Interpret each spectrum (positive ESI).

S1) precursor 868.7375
261.223 | 15 [C18H29O+]
337.275 | 9 [C21H37O3+]
569.455 | 9 [C37H61O4+]
571.469 | 100 [C37H63O4+]
573.484 | 92 [C37H65O4+]
597.484 | 100 [C39H65O4+]
599.501 | 59 [C39H67O4+]
833.698 | 20 [C55H93O5+ (H2O + NH3 lost)]
851.706 | 99
868.731 | 95 [C55H98NO6+ (precursor)]
-> The ion is best explained as C55H98NO6+. tR 588 s.

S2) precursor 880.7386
571.467 | 9
573.484 | 8 [C37H65O4+]
583.470 | 10 [C38H63O4+]
585.487 | 14 [C38H65O4+]
587.503 | 2 [C38H67O4+]
595.469 | 5 [C39H63O4+]
597.484 | 13 [C39H65O4+]
599.500 | 10 [C39H67O4+]
863.709 | 10 [C56H95O6+ (NH3 lost)]
880.733 | 100 [C56H98NO6+ (precursor)]
-> Lipid: TG 53:7 (C56H94O6, [M+NH4]+). tR 589 s.

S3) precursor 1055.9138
264.269 | 2
602.586 | 10 [C40H76NO2+]
620.597 | 9 [C40H78NO3+]
876.836 | 2
1020.876 | 100 [C62H118NO9+ (H2O + NH3 lost)]
1037.904 | 4
1038.887 | 41 [C62H120NO10+ (NH3 lost)]
1055.901 | 12
-> Ion C62H123N2O10+, likely [M+NH4]+ of C62H119NO10; structure open. tR 589 s.
Chance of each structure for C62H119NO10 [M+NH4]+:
CCCCCCCCCCCCCC=CC(O)C(COC1OC(CO)C(O)C(O)C1OC(=O)CCCCCCCCCCCCCCC)NC(=O)C(O)CCCCCCCCCCCCCCCCCCCC, p=0.22
CCCCCCCCCCCCCC=CC(O)C(COC1OC(CO)C(O)C(O)C1O)NC(=O)CCCCCCCCCCCCCCCCCCCCCOC(=O)CCCCCCCCCCCCCCC (in silico), p=0.15
CCCCCCCCCC=CC(O)C(COC1OC(CO)C(O)C(O)C1O)NC(=O)CCCCCCCCCCCCCCCCCCCCCCCCCOC(=O)CCCCCCCCCCCCCCC, p=0.04
none of these, p=0.59

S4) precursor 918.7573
573.489 | 20 [C37H65O4+]
597.482 | 7
599.499 | 10
603.534 | 19 [C39H71O4+]
605.550 | 8 [C39H73O4+]
617.515 | 17 [C39H69O5+]
619.529 | 37 [C39H71O5+]
621.486 | 8 [C41H65O4+]
901.773 | 12
918.769 | 100
-> triacylglycerol; TG 56:9; C59H96O6; [M+NH4]+. tR 593 s.

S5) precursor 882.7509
571.466 | 5
573.480 | 9
575.496 | 5
585.486 | 22 [C38H65O4+]
587.503 | 17 [C38H67O4+]
597.488 | 19 [C39H65O4+]
599.497 | 14
601.510 | 6
865.728 | 17 [C56H97O6+ (NH3 lost)]
882.752 | 100 [C56H100NO6+ (precursor)]
-> Composition C56H100NO6+; not identified further. Likely class: Glycerolipids. tR 602 s.

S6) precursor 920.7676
337.275 | 2 [C21H37O3+]
573.489 | 2 [C37H65O4+]
575.499 | 7
599.500 | 19 [C39H67O4+]
601.516 | 14 [C39H69O4+]
619.527 | 4 [C39H71O5+]
621.482 | 7
623.501 | 11 [C41H67O4+]
903.740 | 10 [C59H99O6+ (NH3 lost)]
920.766 | 100 [C59H102NO6+ (precursor)]
-> triacylglycerol; TG 56:8; C59H98O6; [M+NH4]+. tR 604 s.

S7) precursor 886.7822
184.074 | 2
587.503 | 26 [C38H67O4+]
589.519 | 32 [C38H69O4+]
591.534 | 2 [C38H71O4+]
599.501 | 11 [C39H67O4+]
601.519 | 22 [C39H69O4+]
603.531 | 2 [C39H71O4+]
615.534 | 2 [C40H71O4+]
869.753 | 10
886.780 | 100 [C56H104NO6+ (precursor)]
-> Composition C56H104NO6+; not identified further. Likely class: Glycerolipids. tR 624 s.

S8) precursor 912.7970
589.515 | 1 [C38H69O4+]
599.502 | 17 [C39H67O4+]
601.519 | 7 [C39H69O4+]
613.516 | 10 [C40H69O4+]
615.534 | 32 [C40H71O4+]
617.547 | 3 [C40H73O4+]
877.761 | 1 [C58H101O5+ (H2O + NH3 lost)]
894.857 | 1
895.771 | 15 [C58H103O6+ (NH3 lost)]
912.796 | 100 [C58H106NO6+ (precursor)]
-> Level 3: TG 55:5 | C58H102O6 | [M+NH4]+. tR 625 s.

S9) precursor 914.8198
339.289 | 1 [C21H39O3+]
599.500 | 4 [C39H67O4+]
601.516 | 26 [C39H69O4+]
603.527 | 8
605.542 | 2
615.532 | 30 [C40H71O4+]
617.548 | 28 [C40H73O4+]
629.548 | 2 [C41H73O4+]
897.785 | 7 [C58H105O6+ (NH3 lost)]
914.812 | 100 [C58H108NO6+ (precursor)]
-> Composition C58H108NO6+; not identified further. Likely class: Glycerolipids. tR 638 s.

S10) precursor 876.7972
265.253 | 7 [C18H33O+]
575.500 | 43 [C37H67O4+]
577.514 | 100
579.092 | 8
579.528 | 31
603.529 | 90
605.543 | 16
859.772 | 14 [C55H103O6+ (NH3 lost)]
873.989 | 5
876.793 | 48 [C55H106NO6+ (precursor)]
-> Lipid: TG 52:2 (C55H102O6, [M+NH4]+). tR 644 s.

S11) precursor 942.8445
599.502 | 6 [C39H67O4+]
601.519 | 8 [C39H69O4+]
615.531 | 6 [C40H71O4+]
617.549 | 4 [C40H73O4+]
627.539 | 2 [C41H71O4+]
629.548 | 7 [C41H73O4+]
643.562 | 11 [C42H75O4+]
645.576 | 23
925.817 | 8 [C60H109O6+ (NH3 lost)]
942.841 | 100 [C60H112NO6+ (precursor)]
-> Level 3: TG 57:4 | C60H108O6 | [M+NH4]+. Sum composition; the individual chains are not resolved. tR 651 s.

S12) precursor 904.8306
265.252 | 9 [C18H33O+]
577.514 | 30
603.527 | 100
605.542 | 97
607.157 | 11
607.553 | 14
631.561 | 31
887.798 | 24
901.928 | 9
904.820 | 54
-> Composition C57H110NO6+; not identified further. Likely class: Glycerolipids. tR 652 s.

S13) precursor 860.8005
184.074 | 2
240.269 | 3
561.518 | 5
563.530 | 6
575.501 | 24 [C37H67O4+]
577.517 | 10 [C37H69O4+]
587.527 | 3
603.534 | 100 [C39H71O4+]
675.624 | 6
860.798 | 48 [C55H106NO5+ (precursor)]
-> Ion C55H106NO5+, likely [M+NH4]+ of C55H102O5; structure open. Likely class: Glycerolipids. tR 660 s.

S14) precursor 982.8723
184.073 | 3
599.501 | 12 [C39H67O4+]
601.514 | 7
659.596 | 2 [C43H79O4+]
683.592 | 11
685.611 | 24 [C45H81O4+]
687.626 | 3 [C45H83O4+]
788.613 | 8
965.848 | 12 [C63H113O6+ (NH3 lost)]
982.873 | 100 [C63H116NO6+ (precursor)]
-> [M+NH4]+ of TG 60:5, C63H112O6 (rule-based lipid annotation). tR 661 s.

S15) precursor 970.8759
599.502 | 7 [C39H67O4+]
601.517 | 17 [C39H69O4+]
603.530 | 1
671.595 | 19 [C44H79O4+]
673.611 | 29 [C44H81O4+]
675.629 | 1
685.614 | 1
935.844 | 1
953.839 | 8
970.878 | 100 [C62H116NO6+ (precursor)]
-> Composition C62H116NO6+; not identified further. Likely class: Glycerolipids. tR 663 s.

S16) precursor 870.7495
184.074 | 52
571.544 | 8 [C39H71O2+]
573.484 | 20 [C37H65O4+]
573.559 | 100 [C39H73O2+]
575.507 | 8 [C37H67O4+]
575.574 | 7 [C39H75O2+]
599.501 | 19 [C39H67O4+]
685.615 | 5 [C45H81O4+]
853.727 | 12 [C55H97O6+ (NH3 lost)]
853.799 | 21
-> [M+NH4]+ of TG 52:5, C55H96O6 (rule-based lipid annotation). tR 665 s.

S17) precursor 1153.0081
237.083 | 9
573.487 | 6
575.502 | 6
599.502 | 11
601.516 | 13
853.724 | 27 [C55H97O6+]
855.745 | 16 [C55H99O6+]
879.741 | 24 [C57H99O6+]
881.758 | 9 [C57H101O6+]
1153.006 | 100 [C73H134NO8+ (precursor)]
-> Composition C73H134NO8+; not identified further. tR 666 s.

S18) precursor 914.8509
565.552 | 8 [C37H73O3+]
599.501 | 14
601.517 | 4 [C39H69O4+]
615.571 | 22 [C41H75O3+]
617.586 | 100 [C41H77O3+]
619.601 | 11 [C41H79O3+]
641.584 | 5 [C43H77O3+]
643.604 | 5 [C43H79O3+]
897.826 | 37 [C59H109O5+ (NH3 lost)]
911.793 | 3
-> Ion C59H112NO5+, likely [M+NH4]+ of C59H108O5; structure open. tR 667 s.

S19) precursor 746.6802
133.105 | 3
147.118 | 3
161.129 | 2
184.074 | 52
203.177 | 4
243.207 | 2
259.244 | 3
369.353 | 100 [C27H45+]
605.545 | 59
631.558 | 7
-> Lipid: CE 24:4 (C51H84O2, [M+NH4]+). tR 672 s.

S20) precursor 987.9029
603.534 | 13
604.538 | 21
632.569 | 3
659.600 | 1
660.601 | 3
687.627 | 20
688.632 | 43
905.757 | 1
970.885 | 4 [C62H116NO6+ (NH3 lost)]
987.910 | 100 [C62H119N2O6+ (precursor)]
-> Composition C62H119N2O6+; not identified further. Another ion of the same compound would help confirm this. tR 676 s.

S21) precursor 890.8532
563.539 | 3
575.501 | 16
589.552 | 14 [C39H73O3+]
591.567 | 100 [C39H75O3+]
593.583 | 77 [C39H77O3+]
603.532 | 17
617.584 | 46 [C41H77O3+]
619.599 | 16 [C41H79O3+]
873.823 | 17 [C57H109O5+ (NH3 lost)]
890.843 | 46
-> Ion formula probably C57H112NO5+. tR 678 s.

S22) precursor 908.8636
267.269 | 3
579.532 | 7 [C37H71O4+]
605.618 | 4
607.560 | 100
608.598 | 3
609.178 | 7
609.552 | 3
635.594 | 11 [C41H79O4+]
905.939 | 3
908.853 | 61
-> Lipid: TG 54:0 (C57H110O6, [M+NH4]+). tR 678 s.

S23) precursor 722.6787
161.135 | 4
203.183 | 3
243.207 | 3
367.341 | 2
369.352 | 100 [C27H45+]
605.567 | 2
607.557 | 18
607.601 | 3
705.488 | 2
722.677 | 32 [C49H88NO2+ (precursor)]
-> Lipid: CE 22:2 (C49H84O2, [M+NH4]+). tR 685 s.

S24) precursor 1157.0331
575.504 | 8
577.519 | 11
601.519 | 20
603.535 | 21
855.740 | 4 [C55H99O6+]
857.758 | 24 [C55H101O6+]
859.775 | 3 [C55H103O6+]
883.772 | 24 [C57H103O6+]
1140.017 | 4 [C73H135O8+ (NH3 lost)]
1157.037 | 100 [C73H138NO8+ (precursor)]
-> Ion C73H138NO8+, likely [M+NH4]+ of C73H134O8; structure open. Likely class: Glycerolipids. tR 686 s.
Chance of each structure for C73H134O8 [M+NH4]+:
CCCCCC=CCC=CCCCCCCCC(=O)OC(COC(=O)CCCCCCCC=CCCCCCCCC)COC(=O)CCCCCC(CCCCCCCCCCC)OC(=O)CCCCCCCCCCCCCCC (in silico), p=0.06
CCCCCC=CCC=CCCCCCCCC(=O)OC(COC(=O)CCCCCCCC=CCCCCCCCC)COC(=O)CCCCCCCC(CCCCCCCCC)OC(=O)CCCCCCCCCCCCCCC (in silico), p=0.05
CCCCCC=CCC=CCCCCCCCC(=O)OC(COC(=O)CCCCCCCC=CCCCCCCCC)COC(=O)CCCC(CCCCCCCCCCCCC)OC(=O)CCCCCCCCCCCCCCC (in silico), p=0.03
none of these, p=0.86

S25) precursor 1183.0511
599.500 | 2
601.518 | 23
603.533 | 23
605.548 | 3
881.754 | 5 [C57H101O6+]
883.774 | 39 [C57H103O6+]
885.785 | 8 [C57H105O6+]
909.786 | 3 [C59H105O6+]
1166.028 | 5 [C75H137O8+ (NH3 lost)]
1183.053 | 100 [C75H140NO8+ (precursor)]
-> Ion C75H140NO8+, likely [M+NH4]+ of C75H136O8; structure open. tR 687 s.

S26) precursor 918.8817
577.517 | 3
591.568 | 10 [C39H75O3+]
603.533 | 14
617.586 | 8 [C41H77O3+]
619.601 | 100 [C41H79O3+]
621.616 | 26 [C41H81O3+]
645.616 | 20 [C43H81O3+]
647.632 | 4 [C43H83O3+]
901.858 | 12 [C59H113O5+ (NH3 lost)]
918.876 | 42 [C59H116NO5+ (precursor)]
-> Ion formula probably C59H116NO5+. tR 693 s.

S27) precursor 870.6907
184.074 | 9 [C5H15NO4P+]
571.471 | 1
573.488 | 11 [C37H65O4+]
575.502 | 2 [C37H67O4+]
597.487 | 1 [C32H70O7P+]
599.503 | 7
601.516 | 1 [C39H69O4+]
685.612 | 3 [C45H81O4+]
853.728 | 4
870.701 | 100 [C50H97NO8P+ (precursor)]
-> phosphatidylcholine; PC 42:2; C50H96NO8P; [M+H]+. tR 702 s.

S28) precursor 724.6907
219.208 | 3
243.208 | 3
369.351 | 100 [C27H45+]
583.495 | 2
621.033 | 3
664.457 | 2
681.467 | 6
681.489 | 2
689.642 | 2
724.701 | 23 [C49H90NO2+ (precursor)]
-> Fragments are those of a cholesteryl ester. Mass fits CE 22:1, C49H86O2, as [M+NH4]+. tR 703 s.

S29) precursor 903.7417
59.063 | 3
601.513 | 6 [C37H70NaO4+]
602.518 | 11
603.532 | 58
604.536 | 100
605.544 | 6 [C37H74NaO4+]
606.549 | 9
886.789 | 8
-> Ion formula probably C57H100NaO6+. tR 704 s.

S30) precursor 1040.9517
195.037 | 6
573.487 | 4 [C37H65O4+]
599.503 | 2 [C39H67O4+]
601.518 | 11 [C39H69O4+]
741.673 | 14 [C49H89O4+]
743.687 | 18 [C49H91O4+]
769.701 | 4
846.688 | 2
1023.924 | 6 [C67H123O6+ (NH3 lost)]
1040.953 | 100 [C67H126NO6+ (precursor)]
-> Composition C67H126NO6+; not identified further. tR 705 s.

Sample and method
Sample origin: Mus musculus
Study design: Male mice of three strains (BKS, BL6, BTBR) with wild-type or db/+ or ob/+ genotypes were fed a control diet or a 54% lard high-fat diet for about 32 weeks. Lipidomics of sciatic nerve was used to find lipid changes linked to diet-induced peripheral neuropathy.
Genotype: db/+ heterozygote
Time: 36 weeks of age
Treatment: high-fat diet (54% kcal lard)
Method: QTOF positive mode
Strain: BKS (C57BLKS/J)
Material: sciatic nerve
Dataset: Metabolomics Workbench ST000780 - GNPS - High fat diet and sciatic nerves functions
Tags: Metabolomics Workbench, ST000780, MS analysis
